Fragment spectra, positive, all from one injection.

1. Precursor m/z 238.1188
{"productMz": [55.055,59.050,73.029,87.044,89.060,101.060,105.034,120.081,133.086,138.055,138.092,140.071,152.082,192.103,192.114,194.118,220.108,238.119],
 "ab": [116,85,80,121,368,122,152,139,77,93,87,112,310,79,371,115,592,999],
 "ion": ["C4H7+","C3H7O+","C3H5O2+","C4H7O2+","","C5H9O2+","C7H5O+","C8H10N+","","C7H8NO2+","C8H12NO+","C7H10NO2+ (C4H6N2O lost)","C7H10N3O+ (C4H6O2 lost)","","C10H14N3O+ (CH2O2 lost)","","C11H14N3O2+ (H2O lost)","C11H16N3O3+ (precursor)"]}
Result: C11H16N3O3+; most likely C11H15N3O3 as [M+H]+. No structure assigned. (p = 0.81). RT 1.5 min.

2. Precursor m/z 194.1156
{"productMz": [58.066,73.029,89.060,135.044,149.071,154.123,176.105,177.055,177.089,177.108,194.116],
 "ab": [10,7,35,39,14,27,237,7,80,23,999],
 "ion": ["C3H8N+","","","","","C9H16NO+ (HNaO lost)","C9H15NNaO+ (H2O lost)","","C9H14NaO2+ (NH3 lost)","","C9H17NNaO2+ (precursor)"]}
Result: C9H17NO2, seen as [M+Na]+; assigned to gabapentin, NCC1(CC(=O)O)CCCCC1. Class: Carboxylic acids and derivatives. (p = 0.95). RT 1.3 min.
Chance of each structure for C9H17NO2 [M+Na]+: gabapentin, NCC1(CC(=O)O)CCCCC1 (95%) | none of these (5%)

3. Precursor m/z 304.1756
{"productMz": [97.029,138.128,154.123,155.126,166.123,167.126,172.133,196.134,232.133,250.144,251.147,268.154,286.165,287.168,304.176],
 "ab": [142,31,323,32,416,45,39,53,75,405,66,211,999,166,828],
 "ion": ["C5H5O2+","","C9H16NO+","","C10H16NO+","","","C11H18NO2+","C14H18NO2+ (H8O4 lost)","C14H20NO3+ (3 H2O lost)","","C14H22NO4+ (2 H2O lost)","C14H24NO5+ (H2O lost)","","C14H26NO6+ (precursor)"]}
Result: C14H26NO6+; most likely C14H25NO6 as [M+H]+. No structure assigned. (p = 1.00). RT 1.4 min.
Chance of each structure for C14H25NO6 [M+H]+: O=C(O)CC1(CNCC2(O)OCC(O)C2O)CCCCC1 (in silico) (14%) | CC(C)CC1CC(=O)N(CC2(O)OCC(O)C(O)C2O)C1 (3%) | none of these (83%)

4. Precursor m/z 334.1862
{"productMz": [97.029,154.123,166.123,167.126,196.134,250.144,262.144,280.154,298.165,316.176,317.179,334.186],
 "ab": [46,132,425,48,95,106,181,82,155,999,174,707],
 "ion": ["C5H5O2+","C9H16NO+","C10H16NO+","","C11H18NO2+","C14H20NO3+ (CH8O4 lost)","C15H20NO3+ (H8O4 lost)","C15H22NO4+ (3 H2O lost)","C15H24NO5+ (2 H2O lost)","C15H26NO6+ (H2O lost)","","C15H28NO7+ (precursor)"]}
Result: C15H28NO7+; most likely C15H27NO7 as [M+H]+. No structure assigned. (p = 0.92). RT 1.4 min.

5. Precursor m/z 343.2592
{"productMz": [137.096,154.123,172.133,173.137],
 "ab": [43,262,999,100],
 "ion": ["C9H13O+","C9H16NO+","C9H18NO2+",""]}
Result: Composition C18H35N2O4+; not identified further. (p = 1.00). RT 1.2 min.

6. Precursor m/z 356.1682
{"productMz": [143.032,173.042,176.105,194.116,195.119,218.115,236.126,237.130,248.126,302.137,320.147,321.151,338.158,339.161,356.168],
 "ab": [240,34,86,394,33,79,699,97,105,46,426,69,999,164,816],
 "ion": ["C4H8NaO4+","","C9H15NNaO+","C9H17NNaO2+","","C11H17NNaO2+","C11H19NNaO3+","","C12H19NNaO3+","","","","C15H25NNaO6+ (H2O lost)","","C15H27NNaO7+ (precursor)"]}
Result: Composition C15H27NNaO7+; not identified further. (p = 0.96). RT 1.4 min.

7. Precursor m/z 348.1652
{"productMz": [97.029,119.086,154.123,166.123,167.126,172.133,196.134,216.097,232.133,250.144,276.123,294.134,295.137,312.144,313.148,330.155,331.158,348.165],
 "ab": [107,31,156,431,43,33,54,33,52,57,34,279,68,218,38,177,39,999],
 "ion": ["C5H5O2+","C9H11+","C9H16NO+","C10H16NO+","","C9H18NO2+","C11H18NO2+","","C14H18NO2+","C14H20NO3+ (CH6O5 lost)","C15H18NO4+ (H8O4 lost)","C15H20NO5+ (3 H2O lost)","","C15H22NO6+ (2 H2O lost)","","C15H24NO7+ (H2O lost)","","C15H26NO8+ (precursor)"]}
Result: Composition C15H26NO8+; not identified further. (p = 0.98). RT 1.4 min.

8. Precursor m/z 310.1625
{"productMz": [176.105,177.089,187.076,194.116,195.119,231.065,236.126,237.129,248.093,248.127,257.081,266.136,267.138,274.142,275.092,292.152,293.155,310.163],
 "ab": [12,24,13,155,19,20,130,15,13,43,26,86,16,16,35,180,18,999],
 "ion": ["C9H15NNaO+","C9H14NaO2+","C12H11O2+","C9H17NNaO2+","","","C11H19NNaO3+ (C3H6O2 lost)","","","C12H19NNaO3+ (C2H6O2 lost)","","C12H21NNaO4+ (C2H4O lost)","","","","C14H23NNaO4+ (H2O lost)","","C14H25NNaO5+ (precursor)"]}
Result: C14H25NNaO5+; most likely C14H25NO5 as [M+Na]+. No structure assigned. (p = 0.92). RT 1.5 min.

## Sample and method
Organism: Homo sapiens
MS platform: Q Exactive
Study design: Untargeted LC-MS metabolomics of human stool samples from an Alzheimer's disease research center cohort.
Material: stool
Dataset: U19 Stanford ADRC Samples
